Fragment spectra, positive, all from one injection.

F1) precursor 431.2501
86.0970 : 999 "C5H12N+"; 143.1178 : 162 "C7H15N2O+"; 148.0603 : 153 "C5H10NO4+"; 171.1127 : 130 "C8H15N2O2+"; 185.1286 : 101 "C9H17N2O2+"; 185.1647 : 166 "C10H21N2O+"; 199.1805 : 100 "C11H23N2O+"; 201.0870 : 191 "C8H13N2O4+"; 229.1545 : 104 "C11H21N2O3+"; 261.1442 : 199 "C11H21N2O5+"
Call: Ion C19H35N4O7+, likely [M+H]+ of C19H34N4O7; structure open. Observed at 2.9 min.

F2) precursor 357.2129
84.0450 : 284 "C4H6NO+"; 86.0970 : 685 "C5H12N+"; 116.0709 : 999 "C5H10NO2+"; 129.1024 : 310 "C6H13N2O+"; 187.1079 : 297 "C8H15N2O3+"; 196.1445 : 518 "C10H18N3O+"; 197.1285 : 537 "C10H17N2O2+"; 214.1550 : 475 "C10H20N3O2+"; 224.1394 : 316 "C11H18N3O2+"; 229.1547 : 497 "C11H21N2O3+"
Call: Ion C16H29N4O5+, likely [M+H]+ of C16H28N4O5; structure open. Observed at 2.9 min.
Possible structures for C16H28N4O5 [M+H]+ (probability): 0.46 Gln-Leu-Pro, CC(C)CC(NC(=O)C(N)CCC(N)=O)C(=O)N1CCCC1C(=O)O; 0.12 Gln-Ile-Pro, CCC(C)C(NC(=O)C(N)CCC(N)=O)C(=O)N1CCCC1C(=O)O; 0.42 not listed

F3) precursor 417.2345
86.0970 : 999 "C5H12N+"; 143.1179 : 117 "C7H15N2O+"; 157.1335 : 98 "C8H17N2O+"; 171.1128 : 99 "C8H15N2O2+"; 171.1491 : 155 "C9H19N2O+"; 185.1647 : 82 "C10H21N2O+"; 187.1077 : 97 "C8H15N2O3+"; 199.1440 : 110 "C10H19N2O2+"; 219.1338 : 96 "C9H19N2O4+"; 247.1292 : 93 "C10H19N2O5+"
Call: Ion C18H33N4O7+, likely [M+H]+ of C18H32N4O7; structure open. Observed at 2.9 min.

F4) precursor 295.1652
84.0450 : 90 "C4H6NO+"; 84.0814 : 52 "C5H10N+"; 86.0970 : 509 "C5H12N+"; 91.0547 : 61 "C7H7+"; 119.0494 : 65 "C8H7O+"; 120.0810 : 397 "C8H10N+"; 136.0757 : 999 "C8H10NO+"; 150.0775 : 181; 166.0862 : 197 "C9H12NO2+"; 295.1652 : 165 "C15H23N2O4+ (precursor)"
Call: Formula C15H22N2O4, ion [M+H]+. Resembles H-Tyr-Leu-OH (CC(C)CC(NC(=O)C(N)Cc1ccc(O)cc1)C(=O)O) but not peak for peak; possibly an isomer. Class: Organic acids and derivatives > Carboxylic acids and derivatives. Observed at 2.9 min.

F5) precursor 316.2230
86.0969 : 999 "C5H12N+"; 116.0708 : 270 "C5H10NO2+"; 171.1491 : 240 "C9H19N2O+"; 173.1284 : 167 "C8H17N2O2+"; 199.1441 : 89 "C10H19N2O2+"; 199.1804 : 441 "C11H23N2O+"; 201.1232 : 29; 203.1390 : 88 "C9H19N2O3+"; 217.1544 : 25; 227.1752 : 140 "C12H23N2O2+ loss of C3H7NO2"
Call: Ion C15H30N3O4+, likely [M+H]+ of C15H29N3O4; structure open. Observed at 2.9 min.
Possible structures for C15H29N3O4 [M+H]+ (probability): 0.14 Leu-Leu-Ala, CC(C)CC(N)C(=O)NC(CC(C)C)C(=O)NC(C)C(=O)O; 0.06 Leu-Ile-Ala, CCC(C)C(NC(=O)C(N)CC(C)C)C(=O)NC(C)C(=O)O; 0.05 Ile-Leu-Ala, CCC(C)C(N)C(=O)NC(CC(C)C)C(=O)NC(C)C(=O)O; 0.04 Ile-Ile-Ala, CCC(C)C(N)C(=O)NC(C(=O)NC(C)C(=O)O)C(C)CC; 0.71 not listed

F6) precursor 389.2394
86.0970 : 999 "C5H12N+"; 129.1023 : 220 "C6H13N2O+"; 159.1127 : 135 "C7H15N2O2+"; 173.1284 : 171 "C8H17N2O2+"; 187.1441 : 96 "C9H19N2O2+"; 189.1233 : 139 "C8H17N2O3+"; 201.1234 : 107 "C9H17N2O3+"; 203.1391 : 90 "C9H19N2O3+"; 215.1389 : 122 "C10H19N2O3+"; 233.1495 : 89 "C10H21N2O4+"
Call: Ion C17H33N4O6+, likely [M+H]+ of C17H32N4O6; structure open. Observed at 2.9 min.

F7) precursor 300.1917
86.0970 : 410 "C5H12N+"; 89.0602 : 248; 116.0708 : 999 "C5H10NO2+"; 133.0860 : 148; 141.1022 : 90 "C7H13N2O+"; 157.1335 : 425 "C8H17N2O+"; 169.0971 : 80 "C8H13N2O2+"; 185.1284 : 98 "C9H17N2O2+"; 229.1545 : 50 "C11H21N2O3+ loss of C3H5NO"; 283.1749 : 122
Call: Ion C14H26N3O4+, likely [M+H]+ of C14H25N3O4; structure open. Observed at 3.0 min.

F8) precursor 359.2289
86.0970 : 999 "C5H12N+"; 118.0865 : 142 "C5H12NO2+"; 129.1023 : 192 "C6H13N2O+"; 132.1020 : 132 "C6H14NO2+"; 143.1178 : 146 "C7H15N2O+"; 157.1335 : 179 "C8H17N2O+"; 175.1075 : 132 "C7H15N2O3+"; 182.1288 : 135 "C9H16N3O+"; 196.1444 : 158 "C10H18N3O+"; 197.1285 : 148 "C10H17N2O2+"
Call: Ion C16H31N4O5+, likely [M+H]+ of C16H30N4O5; structure open. Observed at 3.0 min.

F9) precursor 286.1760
84.0814 : 55 "C5H10N+"; 86.0970 : 309 "C5H12N+"; 116.0709 : 999 "C5H10NO2+"; 127.0867 : 189 "C6H11N2O+"; 129.1024 : 96 "C6H13N2O+"; 143.1179 : 431 "C7H15N2O+"; 155.0815 : 96 "C7H11N2O2+"; 171.1128 : 51 "C8H15N2O2+"; 229.1544 : 42 "C11H21N2O3+ loss of C2H3NO"; 286.1765 : 33 "C13H24N3O4+ (precursor)"
Call: Ion C13H24N3O4+, likely [M+H]+ of C13H23N3O4; structure open. Likely class: Carboxylic acids and derivatives. Observed at 3.0 min.
Possible structures for C13H23N3O4 [M+H]+ (probability): 0.15 Gly-Leu-Pro, CC(C)CC(NC(=O)CN)C(=O)N1CCCC1C(=O)O; 0.05 Gly-Ile-Pro, CCC(C)C(NC(=O)CN)C(=O)N1CCCC1C(=O)O; 0.80 not listed

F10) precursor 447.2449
86.0970 : 999 "C5H12N+"; 148.0603 : 172 "C5H10NO4+"; 159.1128 : 110 "C7H15N2O2+"; 169.1335 : 179 "C9H17N2O+"; 173.1284 : 351 "C8H17N2O2+"; 183.1130 : 128 "C9H15N2O2+"; 187.1080 : 114 "C8H15N2O3+"; 201.1233 : 369 "C9H17N2O3+"; 229.1184 : 141 "C10H17N2O4+"; 247.1290 : 237 "C10H19N2O5+"
Call: Ion C19H35N4O8+, likely [M+H]+ of C19H34N4O8; structure open. Observed at 3.0 min.

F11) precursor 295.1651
84.0450 : 44 "C4H6NO+"; 84.0813 : 44 "C5H10N+"; 86.0970 : 212 "C5H12N+"; 91.0547 : 60 "C7H7+"; 119.0494 : 69 "C8H7O+"; 120.0810 : 212 "C8H10N+"; 136.0757 : 999 "C8H10NO+"; 150.0775 : 112; 166.0863 : 77 "C9H12NO2+"; 295.1650 : 165 "C15H23N2O4+ (precursor)"
Call: [M+H]+ of C15H22N2O4. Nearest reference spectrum H-Tyr-Leu-OH, CC(C)CC(NC(=O)C(N)Cc1ccc(O)cc1)C(=O)O; the fit is partial, so an isomer is as likely. Belongs to Organic acids and derivatives / Carboxylic acids and derivatives. Observed at 3.0 min.

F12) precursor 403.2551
86.0970 : 999 "C5H12N+"; 129.1024 : 133 "C6H13N2O+"; 173.1285 : 177 "C8H17N2O2+"; 177.0872 : 92 "C6H13N2O4+"; 187.1441 : 95 "C9H19N2O2+"; 189.1234 : 67 "C8H17N2O3+"; 199.1805 : 158 "C11H23N2O+"; 201.1234 : 148 "C9H17N2O3+"; 203.1390 : 107 "C9H19N2O3+"; 215.1389 : 68 "C10H19N2O3+"
Call: Ion formula probably C18H35N4O6+. Observed at 3.0 min.

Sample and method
Source given for the study: environmental samples
MS platform: Q Exactive
Study design: Seawater dissolved organic matter from a California red tide event was profiled by LC-MS/MS in positive mode. Samples were acquired with standard data-dependent acquisition and with IODA-guided acquisition, across several sample types and sites with triplicate injections.
Method: IODA acquisition, positive mode
Material: seawater dissolved organic matter
Study: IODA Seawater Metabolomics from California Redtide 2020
